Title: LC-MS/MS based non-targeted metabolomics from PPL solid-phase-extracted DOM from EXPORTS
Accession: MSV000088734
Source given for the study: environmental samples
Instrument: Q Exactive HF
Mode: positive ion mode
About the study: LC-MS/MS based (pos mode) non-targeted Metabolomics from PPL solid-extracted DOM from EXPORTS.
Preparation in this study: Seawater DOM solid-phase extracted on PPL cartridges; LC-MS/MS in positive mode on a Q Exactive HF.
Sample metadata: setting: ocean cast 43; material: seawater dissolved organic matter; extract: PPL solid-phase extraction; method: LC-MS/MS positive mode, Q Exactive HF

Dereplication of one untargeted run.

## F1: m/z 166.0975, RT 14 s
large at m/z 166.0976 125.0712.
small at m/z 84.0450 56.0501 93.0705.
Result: Composition C8H12N3O+; not identified further. (p = 0.98)

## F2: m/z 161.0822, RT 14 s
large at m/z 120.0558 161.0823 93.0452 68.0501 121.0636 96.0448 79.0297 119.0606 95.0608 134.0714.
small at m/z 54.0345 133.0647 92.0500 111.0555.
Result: Composition C8H9N4+; not identified further. (p = 1.00)

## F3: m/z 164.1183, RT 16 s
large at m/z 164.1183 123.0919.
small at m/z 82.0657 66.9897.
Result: Composition C9H14N3+; not identified further. (p = 0.99)

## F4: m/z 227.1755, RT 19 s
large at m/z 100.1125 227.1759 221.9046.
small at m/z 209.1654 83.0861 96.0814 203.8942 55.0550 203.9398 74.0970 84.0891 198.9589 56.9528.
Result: Composition C12H23N2O2+; not identified further. (p = 0.99).
Candidates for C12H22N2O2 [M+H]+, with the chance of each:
  1,8-diazacyclotetradecane-2,7-dione, O=C1CCCCC(=O)NCCCCCCN1: 0.38
  none of these: 0.62

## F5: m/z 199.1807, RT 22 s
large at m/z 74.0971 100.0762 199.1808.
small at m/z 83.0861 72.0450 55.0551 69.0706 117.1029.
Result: Ion C11H23N2O+, likely [M+H]+ of C11H22N2O; structure open. (p = 0.96).
Candidates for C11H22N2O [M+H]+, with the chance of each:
  3-cyclohexyl-1,1-diethylurea, CCN(CC)C(=O)NC1CCCCC1: 0.20
  none of these: 0.80

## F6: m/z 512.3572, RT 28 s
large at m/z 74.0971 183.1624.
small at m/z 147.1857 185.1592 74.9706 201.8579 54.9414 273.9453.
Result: Unknown.

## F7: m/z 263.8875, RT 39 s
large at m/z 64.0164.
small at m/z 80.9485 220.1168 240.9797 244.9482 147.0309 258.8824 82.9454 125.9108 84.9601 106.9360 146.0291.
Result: No annotation.

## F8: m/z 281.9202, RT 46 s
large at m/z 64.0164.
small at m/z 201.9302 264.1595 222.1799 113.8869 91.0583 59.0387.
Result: Not annotated.

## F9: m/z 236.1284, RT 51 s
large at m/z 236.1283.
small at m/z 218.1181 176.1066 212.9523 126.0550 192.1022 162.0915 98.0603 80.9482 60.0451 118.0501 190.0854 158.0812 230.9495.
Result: Composition C13H18NO3+; not identified further. (p = 0.99)

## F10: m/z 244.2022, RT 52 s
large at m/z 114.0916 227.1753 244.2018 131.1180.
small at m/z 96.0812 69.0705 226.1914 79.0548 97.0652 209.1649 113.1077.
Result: Composition C12H26N3O2+; not identified further. (p = 1.00)

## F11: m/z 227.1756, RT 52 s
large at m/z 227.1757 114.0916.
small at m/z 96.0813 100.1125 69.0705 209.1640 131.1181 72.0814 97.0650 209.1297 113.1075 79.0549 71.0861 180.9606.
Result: Composition C12H23N2O2+; not identified further. (p = 0.98)

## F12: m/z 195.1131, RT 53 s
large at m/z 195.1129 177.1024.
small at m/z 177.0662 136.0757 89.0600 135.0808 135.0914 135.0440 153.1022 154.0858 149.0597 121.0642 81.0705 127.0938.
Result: Composition C10H15N2O2+; not identified further. (p = 1.00).
Candidates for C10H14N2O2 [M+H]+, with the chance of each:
  Laccarin, CC(O)=C1C(O)=NC2C1=NCCC2C: 0.11
  none of these: 0.89

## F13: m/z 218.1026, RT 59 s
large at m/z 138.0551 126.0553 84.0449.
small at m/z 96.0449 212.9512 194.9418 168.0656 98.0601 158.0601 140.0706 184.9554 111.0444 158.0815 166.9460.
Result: Composition C9H16NO5+; not identified further. (p = 0.93).
Candidates, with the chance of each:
  COC1C(O)C(CO)OC(O)C1NC(C)=O as [M+H-H2O]+: 0.07
  COCC1OC(O)C(NC(C)=O)C(O)C1O as [M+H-H2O]+: 0.05
  COC1C(CO)OC(O)C(NC(C)=O)C1O as [M+H-H2O]+: 0.04
  COC1C2COC(O2)C(NC(C)=O)C1O as [M+H]+: 0.03
  none of these: 0.81

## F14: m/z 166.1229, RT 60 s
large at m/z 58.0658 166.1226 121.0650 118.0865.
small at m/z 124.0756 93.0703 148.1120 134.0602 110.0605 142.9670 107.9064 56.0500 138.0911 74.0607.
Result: Composition C10H16NO+; not identified further. (p = 0.92)

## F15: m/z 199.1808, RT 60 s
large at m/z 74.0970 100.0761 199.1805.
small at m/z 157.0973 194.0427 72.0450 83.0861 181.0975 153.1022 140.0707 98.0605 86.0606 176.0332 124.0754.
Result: Ion C11H23N2O+, likely [M+H]+ of C11H22N2O; structure open. (p = 0.91).
Candidates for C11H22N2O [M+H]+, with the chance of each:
  3-cyclohexyl-1,1-diethylurea, CCN(CC)C(=O)NC1CCCCC1: 0.20
  none of these: 0.80

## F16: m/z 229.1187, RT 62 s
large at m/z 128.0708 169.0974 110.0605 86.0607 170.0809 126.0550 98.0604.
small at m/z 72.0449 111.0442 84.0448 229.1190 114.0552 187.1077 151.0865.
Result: Composition C10H17N2O4+; not identified further. (p = 1.00).
Candidates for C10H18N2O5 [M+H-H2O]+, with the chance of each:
  CC(=O)NC1C(O)OC(C)C(O)C1NC(C)=O: 0.07
  2,4-diacetamido-2,4,6-trideoxy-altrose, CC(=O)NC1C(C)OC(O)C(NC(C)=O)C1O: 0.05
  none of these: 0.88

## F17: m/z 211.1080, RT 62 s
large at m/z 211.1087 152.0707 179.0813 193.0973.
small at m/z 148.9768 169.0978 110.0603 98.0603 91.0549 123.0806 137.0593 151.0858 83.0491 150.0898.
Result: Composition C10H15N2O3+; not identified further. (p = 0.98)

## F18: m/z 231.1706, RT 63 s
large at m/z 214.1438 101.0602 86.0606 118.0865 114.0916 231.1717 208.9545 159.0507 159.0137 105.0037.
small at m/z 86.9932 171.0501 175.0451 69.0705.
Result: Ion C11H23N2O3+, likely [M+H]+ of C11H22N2O3; structure open. (p = 0.99)

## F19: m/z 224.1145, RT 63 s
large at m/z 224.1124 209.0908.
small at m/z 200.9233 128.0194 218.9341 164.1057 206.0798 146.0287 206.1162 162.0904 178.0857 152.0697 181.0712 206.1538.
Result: Not annotated.

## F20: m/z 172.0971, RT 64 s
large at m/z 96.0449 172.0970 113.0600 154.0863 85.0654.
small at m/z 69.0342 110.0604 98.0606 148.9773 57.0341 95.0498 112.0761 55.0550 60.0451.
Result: Composition C8H14NO3+; not identified further. (p = 0.99)

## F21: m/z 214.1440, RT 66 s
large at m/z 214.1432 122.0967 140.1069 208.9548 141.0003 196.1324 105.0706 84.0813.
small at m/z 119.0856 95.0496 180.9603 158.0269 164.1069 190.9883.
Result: Composition C11H20NO3+; not identified further. (p = 0.99)

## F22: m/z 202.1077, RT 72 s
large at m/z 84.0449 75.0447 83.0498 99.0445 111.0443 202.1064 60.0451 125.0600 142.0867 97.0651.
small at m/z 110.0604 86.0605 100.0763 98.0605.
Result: Composition C9H16NO4+; not identified further. (p = 1.00)

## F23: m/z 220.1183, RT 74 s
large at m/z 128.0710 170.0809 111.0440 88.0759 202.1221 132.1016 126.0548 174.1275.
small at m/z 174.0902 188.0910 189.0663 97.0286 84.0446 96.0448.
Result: Ion C9H18NO5+, likely [M+H]+ of C9H17NO5; structure open. Likely class: Organooxygen compounds. (p = 0.95)

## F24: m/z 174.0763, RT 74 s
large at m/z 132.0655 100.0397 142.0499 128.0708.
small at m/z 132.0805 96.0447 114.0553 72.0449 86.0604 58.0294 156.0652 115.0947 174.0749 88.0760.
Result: Composition C7H12NO4+; not identified further. (p = 1.00)

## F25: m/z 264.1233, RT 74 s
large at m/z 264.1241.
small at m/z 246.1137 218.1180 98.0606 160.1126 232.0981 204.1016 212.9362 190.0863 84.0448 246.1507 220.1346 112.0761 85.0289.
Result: Composition C14H18NO4+; not identified further. (p = 0.94)

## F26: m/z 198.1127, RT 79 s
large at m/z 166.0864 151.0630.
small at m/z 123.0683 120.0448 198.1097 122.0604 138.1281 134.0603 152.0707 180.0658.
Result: Ion C10H16NO3+, likely [M+H]+ of C10H15NO3; structure open. (p = 0.97)

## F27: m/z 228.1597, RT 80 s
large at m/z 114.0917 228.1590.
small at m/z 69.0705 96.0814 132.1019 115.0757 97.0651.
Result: Composition C12H22NO3+; not identified further. (p = 1.00)

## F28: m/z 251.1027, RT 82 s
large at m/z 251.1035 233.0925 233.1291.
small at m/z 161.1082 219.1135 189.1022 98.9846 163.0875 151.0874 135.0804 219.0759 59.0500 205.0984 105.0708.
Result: Composition C12H15N2O4+; not identified further. May be an in-source fragment. (p = 0.90)

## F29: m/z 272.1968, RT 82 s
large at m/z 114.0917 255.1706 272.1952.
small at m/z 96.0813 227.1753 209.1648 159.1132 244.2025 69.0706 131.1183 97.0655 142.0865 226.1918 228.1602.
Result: Composition C13H26N3O3+; not identified further. (p = 0.95).
Candidates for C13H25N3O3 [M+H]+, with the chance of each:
  NC(=O)CCCCCNC(=O)CCCCCNC=O (in silico): 0.10
  none of these: 0.90

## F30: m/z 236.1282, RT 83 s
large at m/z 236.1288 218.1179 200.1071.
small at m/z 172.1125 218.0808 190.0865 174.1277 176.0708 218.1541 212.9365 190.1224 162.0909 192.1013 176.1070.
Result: Ion C13H18NO3+, likely [M+H]+ of C13H17NO3; structure open. (p = 0.91).
Candidates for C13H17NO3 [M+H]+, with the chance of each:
  Virosine B, O=C1C=C2CC3C(O)CC2(O1)C1CCCCN31: 0.08
  O=C1C=C2CC(O)C3CC2(O1)C1CCCCN31: 0.04
  none of these: 0.88
